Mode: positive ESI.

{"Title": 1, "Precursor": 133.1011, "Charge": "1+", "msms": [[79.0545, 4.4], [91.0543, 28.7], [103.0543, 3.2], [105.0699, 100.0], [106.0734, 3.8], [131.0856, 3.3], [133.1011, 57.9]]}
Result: Fragments: 105.0699 C8H9+, 91.0543 C7H7+, 79.0545 C6H7+. Composition C10H13+; not identified further. (p = 1.00). Retention time: 3.2 min.

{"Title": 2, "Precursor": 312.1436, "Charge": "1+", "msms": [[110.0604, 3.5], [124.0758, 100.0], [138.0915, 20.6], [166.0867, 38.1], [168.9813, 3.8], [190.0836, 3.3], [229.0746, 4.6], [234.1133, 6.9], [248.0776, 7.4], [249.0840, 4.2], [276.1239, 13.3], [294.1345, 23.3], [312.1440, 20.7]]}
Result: Fragments: 294.1345 C15H20NO5+, 166.0867 C9H12NO2+, 138.0915 C8H12NO+, 124.0758 C7H10NO+. Composition C15H22NO6+; not identified further. (p = 0.99). Retention time: 3.2 min.

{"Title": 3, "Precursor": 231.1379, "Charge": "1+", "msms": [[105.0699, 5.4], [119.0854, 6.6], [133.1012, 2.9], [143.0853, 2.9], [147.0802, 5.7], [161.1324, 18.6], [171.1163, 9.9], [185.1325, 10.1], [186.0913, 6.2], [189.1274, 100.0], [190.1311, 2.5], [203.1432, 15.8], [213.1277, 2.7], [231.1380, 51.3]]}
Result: Assigned ions: 203.1432 C14H19O+, 189.1274 C13H17O+, 185.1325 C14H17+, 161.1324 C12H17+. Composition C15H19O2+; not identified further. (p = 1.00). Retention time: 3.0 min.

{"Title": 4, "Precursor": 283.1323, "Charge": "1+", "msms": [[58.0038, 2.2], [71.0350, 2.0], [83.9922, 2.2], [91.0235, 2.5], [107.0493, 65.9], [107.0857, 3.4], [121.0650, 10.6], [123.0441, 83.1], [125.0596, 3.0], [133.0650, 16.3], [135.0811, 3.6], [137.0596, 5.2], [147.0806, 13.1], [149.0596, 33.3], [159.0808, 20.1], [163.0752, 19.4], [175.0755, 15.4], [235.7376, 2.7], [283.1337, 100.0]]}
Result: Assigned ions: 159.0808 C11H11O+, 149.0596 C9H9O2+, 123.0441 C7H7O2+, 107.0493 C7H7O+. Composition C18H19O3+; not identified further. (p = 0.99). Retention time: 3.1 min.

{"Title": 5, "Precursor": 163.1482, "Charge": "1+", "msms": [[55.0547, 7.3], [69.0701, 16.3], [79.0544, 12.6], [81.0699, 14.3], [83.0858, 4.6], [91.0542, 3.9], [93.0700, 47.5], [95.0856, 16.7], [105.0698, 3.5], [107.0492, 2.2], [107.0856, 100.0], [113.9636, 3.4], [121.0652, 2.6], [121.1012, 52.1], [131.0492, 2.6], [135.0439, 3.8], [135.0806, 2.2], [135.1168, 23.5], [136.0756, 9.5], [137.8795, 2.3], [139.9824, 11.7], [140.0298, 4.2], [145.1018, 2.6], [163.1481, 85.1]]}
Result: Peaks explained: 121.1012 C9H13+, 107.0856 C8H11+, 93.0700 C7H9+. Composition C12H19+; not identified further. (p = 1.00). Retention time: 2.9 min.

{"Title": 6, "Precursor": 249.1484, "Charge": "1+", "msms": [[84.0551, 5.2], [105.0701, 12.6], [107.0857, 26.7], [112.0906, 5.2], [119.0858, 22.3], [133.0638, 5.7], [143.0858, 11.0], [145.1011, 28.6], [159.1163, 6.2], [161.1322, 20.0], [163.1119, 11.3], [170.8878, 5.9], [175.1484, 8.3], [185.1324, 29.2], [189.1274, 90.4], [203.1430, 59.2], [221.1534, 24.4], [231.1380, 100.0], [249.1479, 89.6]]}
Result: Main product ions: 231.1380 C15H19O2+, 189.1274 C13H17O+. Composition C15H21O3+; not identified further. (p = 1.00). Retention time: 3.0 min.

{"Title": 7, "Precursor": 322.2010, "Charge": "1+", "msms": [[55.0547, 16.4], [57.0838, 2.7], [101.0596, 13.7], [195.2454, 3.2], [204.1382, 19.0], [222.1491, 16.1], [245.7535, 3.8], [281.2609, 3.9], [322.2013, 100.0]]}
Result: Fragments: 204.1382 C13H18NO+, 55.0547 C4H7+. Composition C18H28NO4+; not identified further. (p = 1.00). Retention time: 2.8 min.

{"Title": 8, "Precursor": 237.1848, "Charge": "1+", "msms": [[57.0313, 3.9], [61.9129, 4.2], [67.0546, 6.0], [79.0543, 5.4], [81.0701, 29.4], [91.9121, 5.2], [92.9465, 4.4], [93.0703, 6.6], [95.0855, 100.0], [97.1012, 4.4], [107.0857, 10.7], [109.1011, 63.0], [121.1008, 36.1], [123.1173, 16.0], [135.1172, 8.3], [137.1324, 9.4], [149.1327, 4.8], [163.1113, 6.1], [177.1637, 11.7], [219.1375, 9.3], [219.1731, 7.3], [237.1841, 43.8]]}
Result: Fragments: 121.1008 C9H13+, 109.1011 C8H13+, 95.0855 C7H11+. Composition C15H25O2+; not identified further. (p = 1.00). Retention time: 3.1 min.

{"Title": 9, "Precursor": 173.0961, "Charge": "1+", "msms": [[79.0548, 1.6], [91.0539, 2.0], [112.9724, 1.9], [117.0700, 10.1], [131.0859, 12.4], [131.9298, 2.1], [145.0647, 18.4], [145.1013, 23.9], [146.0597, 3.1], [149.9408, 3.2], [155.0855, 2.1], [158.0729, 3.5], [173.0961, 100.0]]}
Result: Fragments: 145.1013 C11H13+, 145.0647 C10H9O+, 131.0859 C10H11+, 117.0700 C9H9+. Composition C12H13O+; not identified further. (p = 1.00). Retention time: 3.2 min.

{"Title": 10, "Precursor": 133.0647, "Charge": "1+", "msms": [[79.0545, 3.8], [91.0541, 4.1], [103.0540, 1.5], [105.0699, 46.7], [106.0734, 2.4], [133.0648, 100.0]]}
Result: Fragment formulas: 105.0699 C8H9+, 91.0541 C7H7+, 79.0545 C6H7+. Composition C9H9O+; not identified further. (p = 1.00). Retention time: 3.2 min.

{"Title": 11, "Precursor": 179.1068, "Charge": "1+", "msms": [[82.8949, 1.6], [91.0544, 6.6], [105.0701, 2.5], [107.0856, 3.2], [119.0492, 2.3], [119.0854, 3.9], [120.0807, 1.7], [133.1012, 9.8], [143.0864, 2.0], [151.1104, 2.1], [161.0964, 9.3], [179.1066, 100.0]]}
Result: Main product ions: 161.0964 C11H13O+, 133.1012 C10H13+, 119.0854 C9H11+, 107.0856 C8H11+, 105.0701 C8H9+, 91.0544 C7H7+. Level 4: C11H14O2 | [M+H]+. Retention time: 2.9 min.

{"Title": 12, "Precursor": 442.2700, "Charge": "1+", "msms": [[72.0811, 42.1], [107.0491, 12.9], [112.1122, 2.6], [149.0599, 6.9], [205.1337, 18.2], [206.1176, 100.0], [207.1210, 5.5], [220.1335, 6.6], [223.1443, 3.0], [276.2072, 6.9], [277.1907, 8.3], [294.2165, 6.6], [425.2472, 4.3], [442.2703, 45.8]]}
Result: Fragment formulas: 277.1907 C16H25N2O2+, 276.2072 C16H26N3O+, 206.1176 C12H16NO2+, 205.1337 C12H17N2O+, 107.0491 C7H7O+, 72.0811 C4H10N+. Likely formula C25H35N3O4 ([M+H]+, ion C25H36N3O4+). (p = 0.97). Retention time: 2.8 min.
Chance of each structure for C25H35N3O4 [M+H]+: NCCCCN(CCCNC(=O)CCc1ccc(O)cc1)C(=O)CCc1ccc(O)cc1 (in silico), p=17%; O=C(CCc1ccc(O)cc1)NCCCCNCCCNC(=O)CCc1ccc(O)cc1 (in silico), p=3%; something else, p=80%

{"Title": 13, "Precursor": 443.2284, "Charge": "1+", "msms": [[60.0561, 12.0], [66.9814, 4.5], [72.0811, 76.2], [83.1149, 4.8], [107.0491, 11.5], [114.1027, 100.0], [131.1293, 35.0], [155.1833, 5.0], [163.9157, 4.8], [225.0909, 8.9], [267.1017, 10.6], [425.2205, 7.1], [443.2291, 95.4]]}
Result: Likely formula C23H30N4O5 ([M+H]+, ion C23H31N4O5+). (p = 0.96). Retention time: 3.1 min.

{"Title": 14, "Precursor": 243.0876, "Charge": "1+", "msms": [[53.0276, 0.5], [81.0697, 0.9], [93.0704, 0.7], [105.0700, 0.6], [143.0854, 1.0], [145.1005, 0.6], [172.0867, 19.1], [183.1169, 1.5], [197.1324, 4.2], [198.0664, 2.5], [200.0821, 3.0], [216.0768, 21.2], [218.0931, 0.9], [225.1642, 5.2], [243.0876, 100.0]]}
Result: Fragments: 216.0768 C11H10N3O2+, 172.0867 C10H10N3+. C12H10N4O2, seen as [M+H]+; assigned to lumichrome, Cc1cc2nc3[nH]c(=O)[nH]c(=O)c3nc2cc1C. (p = 0.93). Retention time: 3.2 min.
Chance of each structure for C12H10N4O2 [M+H]+: lumichrome, Cc1cc2nc3[nH]c(=O)[nH]c(=O)c3nc2cc1C, p=93%; something else, p=7%

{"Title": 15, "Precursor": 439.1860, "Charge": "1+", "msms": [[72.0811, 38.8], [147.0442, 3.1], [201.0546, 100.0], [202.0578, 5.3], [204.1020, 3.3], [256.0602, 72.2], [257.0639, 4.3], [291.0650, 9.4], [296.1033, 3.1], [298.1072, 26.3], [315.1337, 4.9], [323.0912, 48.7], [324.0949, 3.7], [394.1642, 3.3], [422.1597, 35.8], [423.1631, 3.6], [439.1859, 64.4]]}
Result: Fragments: 256.0602 C14H10NO4+, 201.0546 C12H9O3+. Ion formula probably C24H27N2O6+. (p = 0.88). Retention time: 3.0 min.

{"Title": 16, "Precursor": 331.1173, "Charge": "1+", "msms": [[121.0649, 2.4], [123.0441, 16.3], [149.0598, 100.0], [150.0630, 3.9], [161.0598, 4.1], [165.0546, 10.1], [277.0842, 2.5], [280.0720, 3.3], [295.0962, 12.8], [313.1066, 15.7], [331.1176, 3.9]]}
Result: Fragments: 149.0598 C9H9O2+, 123.0441 C7H7O2+. Likely formula C18H18O6 ([M+H]+, ion C18H19O6+). (p = 0.99). Retention time: 3.0 min.
Chance of each structure for C18H18O6 [M+H]+: 3,4-bis[(3,4-dihydroxyphenyl)methyl]oxolan-2-one, O=C1OCC(Cc2ccc(O)c(O)c2)C1Cc1ccc(O)c(O)c1, p=13%; O=C1OCC(Cc2cc(O)cc(O)c2)C1Cc1cc(O)cc(O)c1 (in silico), p=6%; something else, p=81%

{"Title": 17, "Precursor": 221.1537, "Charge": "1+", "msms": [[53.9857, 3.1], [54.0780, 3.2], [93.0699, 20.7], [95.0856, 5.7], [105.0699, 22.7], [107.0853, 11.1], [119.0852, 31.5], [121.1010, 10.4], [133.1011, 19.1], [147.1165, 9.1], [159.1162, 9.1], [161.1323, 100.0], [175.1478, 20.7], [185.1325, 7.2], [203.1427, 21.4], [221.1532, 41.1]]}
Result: Peaks explained: 203.1427 C14H19O+, 175.1478 C13H19+, 161.1323 C12H17+, 119.0852 C9H11+, 105.0699 C8H9+, 93.0699 C7H9+. Composition C14H21O2+; not identified further. (p = 1.00). Retention time: 3.0 min.

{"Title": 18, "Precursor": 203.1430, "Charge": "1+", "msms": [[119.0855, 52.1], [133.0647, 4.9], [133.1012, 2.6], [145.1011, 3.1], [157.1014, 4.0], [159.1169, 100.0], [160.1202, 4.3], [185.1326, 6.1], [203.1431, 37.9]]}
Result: Assigned ions: 185.1326 C14H17+, 159.1169 C12H15+, 133.0647 C9H9O+, 119.0855 C9H11+. Composition C14H19O+; not identified further. Possibly formed in the source. (p = 0.99). Retention time: 3.0 min.

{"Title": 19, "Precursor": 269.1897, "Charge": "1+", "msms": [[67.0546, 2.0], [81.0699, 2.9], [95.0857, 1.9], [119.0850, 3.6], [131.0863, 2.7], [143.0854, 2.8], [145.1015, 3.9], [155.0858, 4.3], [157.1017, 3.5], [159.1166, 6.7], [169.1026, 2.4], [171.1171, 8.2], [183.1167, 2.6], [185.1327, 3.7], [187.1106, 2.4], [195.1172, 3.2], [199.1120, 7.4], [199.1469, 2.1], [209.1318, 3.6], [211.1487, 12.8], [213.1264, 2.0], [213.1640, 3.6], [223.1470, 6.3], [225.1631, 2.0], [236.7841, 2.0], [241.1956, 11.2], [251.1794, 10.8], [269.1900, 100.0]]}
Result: Fragment formulas: 251.1794 C19H23+, 241.1956 C18H25+, 211.1487 C16H19+, 171.1171 C13H15+. Composition C19H25O+; not identified further. (p = 1.00). Retention time: 3.2 min.

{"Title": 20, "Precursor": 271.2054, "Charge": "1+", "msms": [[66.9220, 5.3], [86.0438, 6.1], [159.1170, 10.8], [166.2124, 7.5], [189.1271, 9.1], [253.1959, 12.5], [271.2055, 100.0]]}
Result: Fragments: 253.1959 C19H25+, 159.1170 C12H15+. Composition C19H27O+; not identified further. (p = 0.96). Retention time: 2.9 min.
Chance of each structure: CC(=O)C=CC=CC1=C(C)C=CC2CC(C)CC(C)C12 as [M+H]+, p=16%; C=CC1(C)CCC2C(=CCC3C(=C)C(=O)CCC32C)C1 as [M+H]+, p=13%; Dehydroepiandrosterone, CC12CCC3C(CC=C4CC(O)CCC43C)C1CCC2=O as [M+H-H2O]+, p=9%; Androsta-3,5-dien-17-one, CC12CCC3C(CC=C4C=CCCC43C)C1CCC2=O as [M+H]+, p=7%; something else, p=55%

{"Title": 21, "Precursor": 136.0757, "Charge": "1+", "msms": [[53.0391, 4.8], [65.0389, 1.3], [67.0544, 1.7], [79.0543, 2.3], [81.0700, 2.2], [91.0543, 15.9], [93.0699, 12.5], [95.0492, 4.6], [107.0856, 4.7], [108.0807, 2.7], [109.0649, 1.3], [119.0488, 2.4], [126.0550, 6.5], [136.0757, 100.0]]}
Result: Peaks explained: 119.0488 C8H7O+, 108.0807 C7H10N+, 95.0492 C6H7O+, 93.0699 C7H9+, 91.0543 C7H7+, 53.0391 C4H5+. Composition C8H10NO+; not identified further. (p = 1.00). Retention time: 2.9 min.

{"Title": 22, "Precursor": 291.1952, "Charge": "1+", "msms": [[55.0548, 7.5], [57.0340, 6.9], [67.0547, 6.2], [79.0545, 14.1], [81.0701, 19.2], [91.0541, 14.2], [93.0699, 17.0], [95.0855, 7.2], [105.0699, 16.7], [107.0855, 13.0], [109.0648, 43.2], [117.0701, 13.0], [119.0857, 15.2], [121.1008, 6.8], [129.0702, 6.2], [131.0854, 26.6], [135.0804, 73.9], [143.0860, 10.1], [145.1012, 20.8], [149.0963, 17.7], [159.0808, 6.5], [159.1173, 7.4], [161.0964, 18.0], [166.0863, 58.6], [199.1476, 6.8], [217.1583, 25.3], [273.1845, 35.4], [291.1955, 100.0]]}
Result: Fragments: 273.1845 C18H25O2+, 217.1583 C15H21O+, 145.1012 C11H13+, 135.0804 C9H11O+, 131.0854 C10H11+, 109.0648 C7H9O+. Composition C18H27O3+; not identified further. (p = 1.00). Retention time: 3.1 min.

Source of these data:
Organism or sample type: Mus musculus
Instrument: Q Exactive
Treatment: vehicle (borate-buffered saline)
Material: feces
Social defeat: SHC
Strain: C57BL/6N
Method: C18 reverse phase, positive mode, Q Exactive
Time: day 48
Setting: chronic disruption of rhythms
Latitude and longitude as deposited: 40.10 N, 107.25 W
Study: ONR Primary - Stool
Keywords: GNPS, stool, sleep, metabolomics
